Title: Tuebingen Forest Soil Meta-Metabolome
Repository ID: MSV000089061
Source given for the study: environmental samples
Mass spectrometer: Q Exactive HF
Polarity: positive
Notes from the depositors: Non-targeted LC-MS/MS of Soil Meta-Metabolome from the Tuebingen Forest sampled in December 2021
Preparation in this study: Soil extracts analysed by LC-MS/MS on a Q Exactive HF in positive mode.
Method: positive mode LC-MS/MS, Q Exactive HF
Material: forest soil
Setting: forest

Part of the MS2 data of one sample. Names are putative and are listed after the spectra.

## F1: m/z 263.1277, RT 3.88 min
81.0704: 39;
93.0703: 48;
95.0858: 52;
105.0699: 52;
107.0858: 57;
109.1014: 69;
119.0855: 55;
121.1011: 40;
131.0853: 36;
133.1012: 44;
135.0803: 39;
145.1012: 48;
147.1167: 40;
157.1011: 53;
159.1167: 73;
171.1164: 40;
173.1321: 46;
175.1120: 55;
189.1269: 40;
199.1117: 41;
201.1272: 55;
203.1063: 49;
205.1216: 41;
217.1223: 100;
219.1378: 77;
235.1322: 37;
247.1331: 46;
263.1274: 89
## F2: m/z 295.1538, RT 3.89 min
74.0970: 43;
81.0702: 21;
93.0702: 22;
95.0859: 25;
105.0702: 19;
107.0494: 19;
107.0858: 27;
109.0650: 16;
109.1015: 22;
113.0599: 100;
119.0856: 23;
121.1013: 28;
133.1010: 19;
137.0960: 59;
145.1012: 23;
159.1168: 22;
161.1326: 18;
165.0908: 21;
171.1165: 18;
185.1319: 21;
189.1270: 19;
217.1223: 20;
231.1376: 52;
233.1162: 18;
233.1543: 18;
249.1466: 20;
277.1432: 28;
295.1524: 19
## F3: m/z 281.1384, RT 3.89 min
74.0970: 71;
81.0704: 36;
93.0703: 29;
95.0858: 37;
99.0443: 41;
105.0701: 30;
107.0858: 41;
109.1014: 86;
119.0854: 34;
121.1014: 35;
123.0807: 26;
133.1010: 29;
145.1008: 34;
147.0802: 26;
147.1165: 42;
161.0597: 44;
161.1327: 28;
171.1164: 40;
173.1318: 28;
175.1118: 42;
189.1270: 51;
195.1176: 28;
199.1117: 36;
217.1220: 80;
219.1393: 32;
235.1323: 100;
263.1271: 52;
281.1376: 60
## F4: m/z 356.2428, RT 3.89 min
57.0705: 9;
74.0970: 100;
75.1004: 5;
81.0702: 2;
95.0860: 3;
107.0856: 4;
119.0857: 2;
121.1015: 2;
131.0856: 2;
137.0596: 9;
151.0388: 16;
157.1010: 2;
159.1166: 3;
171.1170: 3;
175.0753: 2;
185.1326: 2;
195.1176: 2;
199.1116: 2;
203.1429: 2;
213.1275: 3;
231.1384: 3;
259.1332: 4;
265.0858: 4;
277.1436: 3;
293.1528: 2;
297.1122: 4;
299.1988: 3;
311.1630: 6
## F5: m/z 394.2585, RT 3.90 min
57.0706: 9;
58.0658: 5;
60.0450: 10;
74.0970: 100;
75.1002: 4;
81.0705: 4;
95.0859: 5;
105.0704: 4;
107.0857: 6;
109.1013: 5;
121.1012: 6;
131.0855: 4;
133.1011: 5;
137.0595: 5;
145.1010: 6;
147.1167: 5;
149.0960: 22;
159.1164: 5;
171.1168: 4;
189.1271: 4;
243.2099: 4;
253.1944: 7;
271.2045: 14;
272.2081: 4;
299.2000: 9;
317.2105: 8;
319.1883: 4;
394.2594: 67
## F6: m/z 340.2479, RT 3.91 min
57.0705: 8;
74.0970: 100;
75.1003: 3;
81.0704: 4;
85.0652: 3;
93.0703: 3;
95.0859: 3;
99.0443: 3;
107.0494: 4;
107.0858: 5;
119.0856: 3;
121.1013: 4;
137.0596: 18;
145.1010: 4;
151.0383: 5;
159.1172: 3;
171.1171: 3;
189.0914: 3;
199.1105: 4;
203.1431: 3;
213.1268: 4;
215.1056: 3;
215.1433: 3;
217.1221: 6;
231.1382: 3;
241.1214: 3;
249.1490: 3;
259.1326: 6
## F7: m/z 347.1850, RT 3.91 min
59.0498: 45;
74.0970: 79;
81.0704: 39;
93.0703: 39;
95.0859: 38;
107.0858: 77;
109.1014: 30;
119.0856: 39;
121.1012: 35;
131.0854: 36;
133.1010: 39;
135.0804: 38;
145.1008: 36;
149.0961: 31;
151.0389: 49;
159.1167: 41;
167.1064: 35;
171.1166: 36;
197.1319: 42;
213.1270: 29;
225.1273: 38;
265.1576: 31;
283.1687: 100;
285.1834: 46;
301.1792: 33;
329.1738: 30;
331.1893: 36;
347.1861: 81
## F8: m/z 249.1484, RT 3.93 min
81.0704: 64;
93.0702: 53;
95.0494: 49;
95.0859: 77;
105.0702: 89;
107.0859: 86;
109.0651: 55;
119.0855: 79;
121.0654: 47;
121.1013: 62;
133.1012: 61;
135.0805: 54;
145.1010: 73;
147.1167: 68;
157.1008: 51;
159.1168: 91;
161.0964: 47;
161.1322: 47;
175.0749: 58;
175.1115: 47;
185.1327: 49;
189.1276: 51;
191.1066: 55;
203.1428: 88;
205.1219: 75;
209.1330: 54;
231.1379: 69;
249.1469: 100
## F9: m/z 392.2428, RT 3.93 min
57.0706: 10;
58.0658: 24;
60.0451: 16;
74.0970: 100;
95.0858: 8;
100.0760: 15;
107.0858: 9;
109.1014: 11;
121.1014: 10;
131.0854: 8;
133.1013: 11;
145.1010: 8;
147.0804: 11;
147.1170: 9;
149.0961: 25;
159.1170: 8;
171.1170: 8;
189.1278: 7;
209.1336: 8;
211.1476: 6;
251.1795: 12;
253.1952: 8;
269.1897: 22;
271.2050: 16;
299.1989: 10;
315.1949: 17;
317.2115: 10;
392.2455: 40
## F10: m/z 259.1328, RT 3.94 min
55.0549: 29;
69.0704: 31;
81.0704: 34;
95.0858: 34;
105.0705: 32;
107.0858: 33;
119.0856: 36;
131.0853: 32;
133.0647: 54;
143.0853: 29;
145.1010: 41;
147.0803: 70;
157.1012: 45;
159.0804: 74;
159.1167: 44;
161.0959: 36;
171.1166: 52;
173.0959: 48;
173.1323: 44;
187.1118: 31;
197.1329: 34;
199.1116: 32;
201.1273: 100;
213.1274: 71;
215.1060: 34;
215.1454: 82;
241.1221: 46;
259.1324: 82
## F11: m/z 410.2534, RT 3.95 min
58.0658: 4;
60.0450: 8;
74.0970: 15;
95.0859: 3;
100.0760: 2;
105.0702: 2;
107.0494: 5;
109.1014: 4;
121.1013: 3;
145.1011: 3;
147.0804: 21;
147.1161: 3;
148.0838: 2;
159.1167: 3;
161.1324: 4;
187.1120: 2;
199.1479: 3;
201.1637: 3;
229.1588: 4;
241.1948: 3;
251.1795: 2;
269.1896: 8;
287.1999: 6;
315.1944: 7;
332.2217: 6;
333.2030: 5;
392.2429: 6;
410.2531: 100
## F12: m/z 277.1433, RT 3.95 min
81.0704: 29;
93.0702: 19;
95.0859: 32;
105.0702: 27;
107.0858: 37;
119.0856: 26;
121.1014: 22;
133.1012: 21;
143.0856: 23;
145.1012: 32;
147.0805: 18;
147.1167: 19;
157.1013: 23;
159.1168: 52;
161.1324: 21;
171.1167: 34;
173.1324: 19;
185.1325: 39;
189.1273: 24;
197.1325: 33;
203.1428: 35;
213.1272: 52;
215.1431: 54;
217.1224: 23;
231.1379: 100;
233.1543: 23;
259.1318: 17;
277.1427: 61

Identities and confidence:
F1 (263.1277): Level 3: related to the [M+H]+ ion of 7alpha-Hydroxydehydrocostus lactone, C=C1CCC2(O)C(=C)C(=O)OC2C2C(=C)CCC12, with +O (+15.9949 Da). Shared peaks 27, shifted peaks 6. Likely C15H18O4, observed as [M+H]+. The formula is firmer than the structure. Co-elutes with F3, which gives this ion as a fragment: possibly formed in the source.
F2 (295.1538): Likely formula C16H22O5 ([M+H]+, ion C16H23O5+).
Ranked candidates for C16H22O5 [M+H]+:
  15% Oidiolactone e, CC1(C(=O)O)CCCC2(C)C3CC(=O)OCC3(O)C=CC12
  13% C=C1C(=O)OC2OC3(C)CCC4C(C)CCC1(C)C24OO3
  5% CC1CCC23C(C)C(=O)OC4OC5(C)CCC1(C2OO5)C43
  3% Botryosphaerin B, CC1(C(=O)O)CCCC2(C)C3CC(=O)OC3(CO)C=CC12
  64% something else
F3 (281.1384): Likely formula C15H20O5 ([M+H]+, ion C15H21O5+).
F4 (356.2428): The ion is C19H34NO5+.
F5 (394.2585): The ion is C22H36NO5+. Likely class: Prenol lipids.
F6 (340.2479): The ion is C19H34NO4+.
F7 (347.1850): The ion is C20H27O5+.
F8 (249.1484): Not annotated.
F9 (392.2428): The ion is C22H34NO5+.
F10 (259.1328): The ion is C16H19O3+.
F11 (410.2534): The ion is C22H36NO6+.
F12 (277.1433): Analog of parthenolide (C=C1C(=O)OC2C1CCC(C)=CCCC1(C)OC21); mass difference +27.9949, +CO. (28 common, 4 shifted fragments) Likely C16H20O4, observed as [M+H]+. Treat the relationship as a lead only.
